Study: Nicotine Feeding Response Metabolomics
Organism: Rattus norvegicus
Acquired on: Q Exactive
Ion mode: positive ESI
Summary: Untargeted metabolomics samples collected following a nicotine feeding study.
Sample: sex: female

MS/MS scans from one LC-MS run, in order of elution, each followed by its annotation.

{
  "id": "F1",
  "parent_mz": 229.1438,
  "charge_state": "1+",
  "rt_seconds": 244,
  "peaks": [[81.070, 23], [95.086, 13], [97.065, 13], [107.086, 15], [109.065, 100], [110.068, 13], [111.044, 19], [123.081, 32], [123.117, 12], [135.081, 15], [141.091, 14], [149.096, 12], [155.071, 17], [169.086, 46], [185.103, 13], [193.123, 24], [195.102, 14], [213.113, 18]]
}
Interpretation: C12H21O4+; most likely C12H20O4 as [M+H]+. No structure assigned.
Peak formulas, by exact mass: 213.113 = C11H17O4+ loss of CH4 | 195.102 = C11H15O3+ loss of CH6O | 193.123 = C12H17O2+ loss of 2 H2O | 169.086 = C9H13O3+ loss of C3H8O | 155.071 = C8H11O3+ loss of C4H10O | 149.096 = C10H13O+ loss of C2H8O3 | 141.091 = C8H13O2+ loss of C4H8O2 | 135.081 = C9H11O+ loss of C3H10O3 | 123.117 = C9H15+ loss of C3H6O4 | 123.081 = C8H11O+ loss of C4H10O3 | 111.044 = C6H7O2+ loss of C6H14O2 | 109.065 = C7H9O+ loss of C5H12O3 | 107.086 = C8H11+ loss of C4H10O4 | 97.065 = C6H9O+ loss of C6H12O3 | 95.086 = C7H11+ loss of C5H10O4 | 81.070 = C6H9+ loss of C6H12O4

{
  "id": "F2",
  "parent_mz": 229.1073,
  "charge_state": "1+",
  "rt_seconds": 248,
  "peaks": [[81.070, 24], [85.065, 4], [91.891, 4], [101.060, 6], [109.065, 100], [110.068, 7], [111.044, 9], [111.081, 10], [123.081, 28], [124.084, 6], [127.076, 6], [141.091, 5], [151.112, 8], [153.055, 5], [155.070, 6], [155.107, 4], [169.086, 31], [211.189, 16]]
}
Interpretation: C11H17O5+; most likely C11H16O5 as [M+H]+. No structure assigned.
Peak formulas, by exact mass: 169.086 = C9H13O3+ loss of C2H4O2 | 155.107 = C9H15O2+ loss of C2H2O3 | 155.070 = C8H11O3+ loss of C3H6O2 | 153.055 = C8H9O3+ loss of C3H8O2 | 151.112 = C10H15O+ loss of CH2O4 | 141.091 = C8H13O2+ loss of C3H4O3 | 127.076 = C7H11O2+ loss of C4H6O3 | 123.081 = C8H11O+ loss of C3H6O4 | 111.081 = C7H11O+ loss of C4H6O4 | 111.044 = C6H7O2+ loss of C5H10O3 | 109.065 = C7H9O+ loss of C4H8O4 | 101.060 = C5H9O2+ loss of C6H8O3 | 85.065 = C5H9O+ loss of C6H8O4 | 81.070 = C6H9+ loss of C5H8O5

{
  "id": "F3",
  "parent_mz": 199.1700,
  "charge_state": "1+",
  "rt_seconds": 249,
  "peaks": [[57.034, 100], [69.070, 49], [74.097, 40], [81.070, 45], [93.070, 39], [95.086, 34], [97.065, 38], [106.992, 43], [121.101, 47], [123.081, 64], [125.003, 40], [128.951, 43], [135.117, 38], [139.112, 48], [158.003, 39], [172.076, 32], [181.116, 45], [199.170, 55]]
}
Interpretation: C12H23O2+; most likely C12H22O2 as [M+H]+. No structure assigned.
Peak formulas, by exact mass: 199.170 = C12H23O2+ precursor | 139.112 = C9H15O+ loss of C3H8O | 135.117 = C10H15+ loss of C2H8O2 | 121.101 = C9H13+ loss of C3H10O2 | 97.065 = C6H9O+ loss of C6H14O | 95.086 = C7H11+ loss of C5H12O2 | 93.070 = C7H9+ loss of C5H14O2 | 81.070 = C6H9+ loss of C6H14O2 | 69.070 = C5H9+ loss of C7H14O2 | 57.034 = C3H5O+ loss of C9H18O

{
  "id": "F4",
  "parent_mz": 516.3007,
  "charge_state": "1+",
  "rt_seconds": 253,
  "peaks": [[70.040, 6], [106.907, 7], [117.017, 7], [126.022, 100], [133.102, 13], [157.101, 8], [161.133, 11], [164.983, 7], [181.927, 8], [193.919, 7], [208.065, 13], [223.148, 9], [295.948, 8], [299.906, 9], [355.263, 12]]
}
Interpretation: The ion is C26H46NO7S+. Class: Steroids and steroid derivatives.
Peak formulas, by exact mass: 355.263 = C24H35O2+ loss of C2H11NO5S | 223.148 = C17H19+ | 208.065 = C7H14NO4S+ | 161.133 = C12H17+ | 157.101 = C12H13+ | 133.102 = C10H13+ | 126.022 = C2H8NO3S+
Ranked candidates for C26H45NO7S [M+H]+: taurohyocholic acid, CC(CCC(=O)NCCS(=O)(=O)O)C1CCC2C3C(O)C(O)C4CC(O)CCC4(C)C3CCC12C, p=8% | CC(CCC(=O)NCCS(=O)(=O)O)C1CCC2C3CC(O)C4CC(O)CCC4(C)C3CC(O)C12C, p=7% | CC(CCC(=O)NCCS(=O)(=O)O)C1CCC2C3(O)CCC4CC(O)CCC4(C)C3CC(O)C12C, p=6% | none of these, p=79%

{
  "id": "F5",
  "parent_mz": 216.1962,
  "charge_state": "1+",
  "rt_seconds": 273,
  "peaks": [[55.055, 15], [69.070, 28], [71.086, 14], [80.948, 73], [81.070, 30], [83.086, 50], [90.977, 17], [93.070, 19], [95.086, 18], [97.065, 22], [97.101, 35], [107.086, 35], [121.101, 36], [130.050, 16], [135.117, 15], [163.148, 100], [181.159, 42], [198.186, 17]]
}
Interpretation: The ion is C12H26NO2+.
Peak formulas, by exact mass: 198.186 = C12H24NO+ loss of H2O | 181.159 = C12H21O+ loss of H2O + NH3 | 163.148 = C12H19+ loss of 2 H2O + NH3 | 135.117 = C10H15+ loss of C2H11NO2 | 121.101 = C9H13+ loss of C3H13NO2 | 107.086 = C8H11+ loss of C4H15NO2 | 97.101 = C7H13+ loss of C5H13NO2 | 97.065 = C6H9O+ loss of C6H17NO | 95.086 = C7H11+ loss of C5H15NO2 | 93.070 = C7H9+ loss of C5H17NO2 | 83.086 = C6H11+ loss of C6H15NO2 | 81.070 = C6H9+ loss of C6H17NO2 | 71.086 = C5H11+ loss of C7H15NO2 | 69.070 = C5H9+ loss of C7H17NO2 | 55.055 = C4H7+ loss of C8H19NO2
Ranked candidates for C12H25NO2 [M+H]+: 12-hydroxydodecanamide, NC(=O)CCCCCCCCCCCO, p=15% | 3-hydroxydodecanamide, CCCCCCCCCC(O)CC(N)=O, p=7% | none of these, p=78%

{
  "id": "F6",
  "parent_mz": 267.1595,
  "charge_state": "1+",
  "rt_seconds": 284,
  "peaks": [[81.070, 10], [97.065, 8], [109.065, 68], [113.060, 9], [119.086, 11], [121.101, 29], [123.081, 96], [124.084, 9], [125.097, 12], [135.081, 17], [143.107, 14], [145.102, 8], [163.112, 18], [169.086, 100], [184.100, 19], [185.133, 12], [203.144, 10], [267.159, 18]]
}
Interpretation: The ion is C15H23O4+.
Peak formulas, by exact mass: 267.159 = C15H23O4+ precursor | 203.144 = C14H19O+ loss of CH2O2 + H2O | 185.133 = C14H17+ loss of CH6O4 | 169.086 = C9H13O3+ loss of C6H10O | 163.112 = C11H15O+ loss of C4H8O3 | 145.102 = C11H13+ loss of C4H10O4 | 143.107 = C8H15O2+ loss of C7H8O2 | 135.081 = C9H11O+ loss of C6H12O3 | 125.097 = C8H13O+ loss of C7H10O3 | 123.081 = C8H11O+ loss of C7H12O3 | 121.101 = C9H13+ loss of C6H10O4 | 119.086 = C9H11+ loss of C6H12O4 | 113.060 = C6H9O2+ loss of C9H14O2 | 109.065 = C7H9O+ loss of C8H14O3 | 97.065 = C6H9O+ loss of C9H14O3 | 81.070 = C6H9+ loss of C9H14O4

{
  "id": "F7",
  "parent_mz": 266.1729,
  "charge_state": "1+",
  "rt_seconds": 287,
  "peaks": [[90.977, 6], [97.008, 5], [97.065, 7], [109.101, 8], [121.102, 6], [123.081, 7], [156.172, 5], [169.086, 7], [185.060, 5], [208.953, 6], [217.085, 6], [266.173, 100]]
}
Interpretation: C13H25NNaO3+; most likely C13H25NO3 as [M+Na]+. No structure assigned. Class: Fatty Acyls. This ion alone may not settle the call.
Peak formulas, by exact mass: 266.173 = C13H25NNaO3+ precursor | 169.086 = C9H13O3+ loss of C4H12NNa | 123.081 = C8H11O+ loss of C5H14NNaO2 | 121.102 = C9H13+ loss of C4H12NNaO3 | 109.101 = C8H13+ loss of C5H12NNaO3 | 97.065 = C6H9O+ loss of C7H16NNaO2

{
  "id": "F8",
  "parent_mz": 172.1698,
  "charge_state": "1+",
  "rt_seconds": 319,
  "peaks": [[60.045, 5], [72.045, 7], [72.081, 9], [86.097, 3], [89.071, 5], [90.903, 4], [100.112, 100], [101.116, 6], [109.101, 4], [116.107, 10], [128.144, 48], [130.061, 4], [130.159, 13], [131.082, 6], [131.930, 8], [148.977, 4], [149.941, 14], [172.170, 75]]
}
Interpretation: C10H22NO+; most likely C10H21NO as [M+H]+. No structure assigned.
Peak formulas, by exact mass: 172.170 = C10H22NO+ precursor | 130.159 = C8H20N+ loss of C2H2O | 128.144 = C8H18N+ loss of C2H4O | 116.107 = C6H14NO+ loss of C4H8 | 109.101 = C8H13+ loss of C2H9NO | 100.112 = C6H14N+ loss of C4H8O | 72.081 = C4H10N+ loss of C6H12O | 72.045 = C3H6NO+ loss of C7H16 | 60.045 = C2H6NO+ loss of C8H16

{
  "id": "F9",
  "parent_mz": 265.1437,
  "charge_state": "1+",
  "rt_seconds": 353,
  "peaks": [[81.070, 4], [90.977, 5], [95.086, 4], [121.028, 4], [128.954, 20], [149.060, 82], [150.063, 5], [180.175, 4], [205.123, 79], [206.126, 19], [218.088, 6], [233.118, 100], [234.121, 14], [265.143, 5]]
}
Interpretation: C15H21O4+; most likely C15H20O4 as [M+H]+. No structure assigned. Class: Organooxygen compounds.
Peak formulas, by exact mass: 265.143 = C15H21O4+ precursor | 233.118 = C14H17O3+ loss of CH4O | 205.123 = C13H17O2+ loss of C2H4O2 | 149.060 = C9H9O2+ loss of C6H12O2 | 121.028 = C7H5O2+ loss of C8H16O2 | 95.086 = C7H11+ loss of C8H10O4
Ranked candidates for C15H20O4 [M+H]+: methyl 6-(4-ethoxyphenyl)-6-oxohexanoate, CCOc1ccc(C(=O)CCCCC(=O)OC)cc1, p=44% | none of these, p=56%

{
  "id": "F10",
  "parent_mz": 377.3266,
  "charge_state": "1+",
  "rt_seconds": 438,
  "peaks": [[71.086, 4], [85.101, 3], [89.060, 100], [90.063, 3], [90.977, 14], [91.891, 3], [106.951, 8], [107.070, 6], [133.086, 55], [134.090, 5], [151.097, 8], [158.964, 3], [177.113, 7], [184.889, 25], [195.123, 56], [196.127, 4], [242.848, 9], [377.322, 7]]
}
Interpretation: C21H45O5+; most likely C21H44O5 as [M+H]+. No structure assigned.
Peak formulas, by exact mass: 195.123 = C8H19O5+ loss of C13H26 | 151.097 = C6H15O4+ | 107.070 = C4H11O3+
Ranked candidates for C21H44O5 [M+H]+: 2-[2-[2-(2-tridecoxyethoxy)ethoxy]ethoxy]ethanol, CCCCCCCCCCCCCOCCOCCOCCOCCO, p=46% | 2-[2-[2-[2-(11-methyldodecoxy)ethoxy]ethoxy]ethoxy]ethanol, CC(C)CCCCCCCCCCOCCOCCOCCOCCO, p=3% | none of these, p=51%

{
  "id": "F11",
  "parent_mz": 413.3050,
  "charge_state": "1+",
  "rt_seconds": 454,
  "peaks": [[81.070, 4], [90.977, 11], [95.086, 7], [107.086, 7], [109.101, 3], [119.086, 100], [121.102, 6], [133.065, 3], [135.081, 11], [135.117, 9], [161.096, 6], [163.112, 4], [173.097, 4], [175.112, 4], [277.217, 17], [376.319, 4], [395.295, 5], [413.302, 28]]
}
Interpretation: Level 4: C27H41O3+.
Peak formulas, by exact mass: 413.302 = C27H41O3+ precursor | 395.295 = C27H39O2+ loss of H2O | 277.217 = C18H29O2+ loss of C9H12O | 173.097 = C12H13O+ | 163.112 = C11H15O+ | 161.096 = C11H13O+ | 135.117 = C10H15+ | 135.081 = C9H11O+ | 121.102 = C9H13+ | 119.086 = C9H11+ | 107.086 = C8H11+ | 95.086 = C7H11+ | 81.070 = C6H9+

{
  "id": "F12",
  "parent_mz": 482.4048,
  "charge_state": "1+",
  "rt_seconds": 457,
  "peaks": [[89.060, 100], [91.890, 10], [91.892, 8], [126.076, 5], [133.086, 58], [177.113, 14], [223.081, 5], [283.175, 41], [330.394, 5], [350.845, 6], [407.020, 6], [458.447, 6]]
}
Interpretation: C25H56NO7+; most likely C25H52O7 as [M+NH4]+. No structure assigned. Class: Organooxygen compounds.
Peak formulas, by exact mass: 283.175 = C12H27O7+ loss of C13H29N
Ranked candidates for C25H52O7 [M+NH4]+: CCCCCCCCCCCCCOCCOCCOCCOCCOCCOCCO, p=28% | CCCCCCCCCCCC(C)OCCOCCOCCOCCOCCOCCO (in silico), p=6% | none of these, p=66%

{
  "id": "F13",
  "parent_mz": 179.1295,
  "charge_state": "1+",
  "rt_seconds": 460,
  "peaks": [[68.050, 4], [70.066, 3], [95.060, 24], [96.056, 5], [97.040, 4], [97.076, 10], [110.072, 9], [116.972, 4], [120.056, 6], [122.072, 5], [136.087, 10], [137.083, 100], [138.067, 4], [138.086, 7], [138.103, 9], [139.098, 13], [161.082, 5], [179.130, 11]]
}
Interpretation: The ion is C9H15N4+.
Peak formulas, by exact mass: 179.130 = C9H15N4+ precursor | 139.098 = C6H11N4+ loss of C3H4 | 138.103 = C7H12N3+ loss of C2H3N | 137.083 = C6H9N4+ loss of C3H6 | 136.087 = C7H10N3+ loss of C2H5N | 122.072 = C6H8N3+ loss of C3H7N | 120.056 = C6H6N3+ loss of C3H9N | 110.072 = C5H8N3+ loss of C4H7N | 97.076 = C5H9N2+ loss of C4H6N2 | 96.056 = C4H6N3+ loss of C5H9N | 95.060 = C5H7N2+ loss of C4H8N2 | 68.050 = C4H6N+ loss of C5H9N3
